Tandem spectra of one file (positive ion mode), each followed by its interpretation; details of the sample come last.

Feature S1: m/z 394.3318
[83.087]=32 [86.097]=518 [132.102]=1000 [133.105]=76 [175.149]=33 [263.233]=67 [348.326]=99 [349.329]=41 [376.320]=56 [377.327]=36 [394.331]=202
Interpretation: The ion is C24H44NO3+. Class: Carboxylic acids and derivatives. (p = 1.00). tR 435 s.
Annotated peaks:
- 86.097: C5H12N+
- 132.102: C6H14NO2+
- 348.326: C23H42NO+ (loss of CH2O2)
- 376.320: C24H42NO2+ (loss of H2O)
- 394.331: precursor

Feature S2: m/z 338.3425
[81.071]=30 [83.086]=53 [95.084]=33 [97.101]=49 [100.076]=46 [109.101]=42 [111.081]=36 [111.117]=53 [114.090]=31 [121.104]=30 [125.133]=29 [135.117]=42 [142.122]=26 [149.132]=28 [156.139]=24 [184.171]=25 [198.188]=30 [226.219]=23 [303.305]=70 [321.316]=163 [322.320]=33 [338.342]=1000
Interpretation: Ion C22H44NO+, likely [M+H]+ of C22H43NO; structure open. Class: Fatty Acyls. (p = 0.97). tR 501 s.
Annotated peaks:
- 81.071: C6H9+
- 83.086: C6H11+
- 97.101: C7H13+
- 100.076: C5H10NO+
- 109.101: C8H13+
- 111.081: C7H11O+
- 111.117: C8H15+
- 125.133: C9H17+
- 135.117: C10H15+
- 142.122: C8H16NO+
- 156.139: C9H18NO+
- 184.171: C11H22NO+
- 303.305: C22H39+ (loss of H2O + NH3)
- 321.316: C22H41O+ (loss of NH3)
- 338.342: precursor

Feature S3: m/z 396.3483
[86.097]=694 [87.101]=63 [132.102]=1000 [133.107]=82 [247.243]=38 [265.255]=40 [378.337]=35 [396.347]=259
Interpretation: Lipid FA 18:1 amide of leucine (C24H45NO3, [M+H]+), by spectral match. tR 458 s.
Annotated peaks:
- 86.097: C5H12N+
- 132.102: C6H14NO2+
- 247.243: C18H31+
- 265.255: C18H33O+
- 396.347: precursor

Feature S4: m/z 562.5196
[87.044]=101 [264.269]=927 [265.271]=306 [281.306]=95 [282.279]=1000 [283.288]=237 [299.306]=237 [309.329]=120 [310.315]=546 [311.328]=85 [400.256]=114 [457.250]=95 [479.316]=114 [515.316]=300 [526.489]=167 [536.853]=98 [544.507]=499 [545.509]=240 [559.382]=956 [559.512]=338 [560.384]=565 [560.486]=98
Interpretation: Fragments are those of a ceramide. Mass fits Cer 18:1;O2/18:2, C36H67NO3, as [M+H]+. tR 569 s.
Annotated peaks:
- 87.044: C4H7O2+
- 264.269: C18H34N+
- 282.279: C18H36NO+
- 544.507: C36H66NO2+ (loss of H2O)

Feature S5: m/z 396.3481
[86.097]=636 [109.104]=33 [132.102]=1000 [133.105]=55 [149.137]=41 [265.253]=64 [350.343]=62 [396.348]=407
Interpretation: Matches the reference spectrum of FA 18:1 amide of leucine: C24H45NO3, ion [M+H]+. Double-bond position and branching are not determined. Class: N-acyl amide. tR 459 s.
Annotated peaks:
- 86.097: C5H12N+
- 132.102: C6H14NO2+
- 265.253: C18H33O+
- 350.343: C23H44NO+ (loss of CH2O2)
- 396.348: precursor

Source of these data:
Sample origin: Homo sapiens
Mass spectrometer: maXis impact HD
Sample: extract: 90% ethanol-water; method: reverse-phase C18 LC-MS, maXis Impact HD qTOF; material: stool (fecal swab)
Dataset: American Gut Phase 1 - Metabolomics
Keywords: human, stool, fecal, metabolome
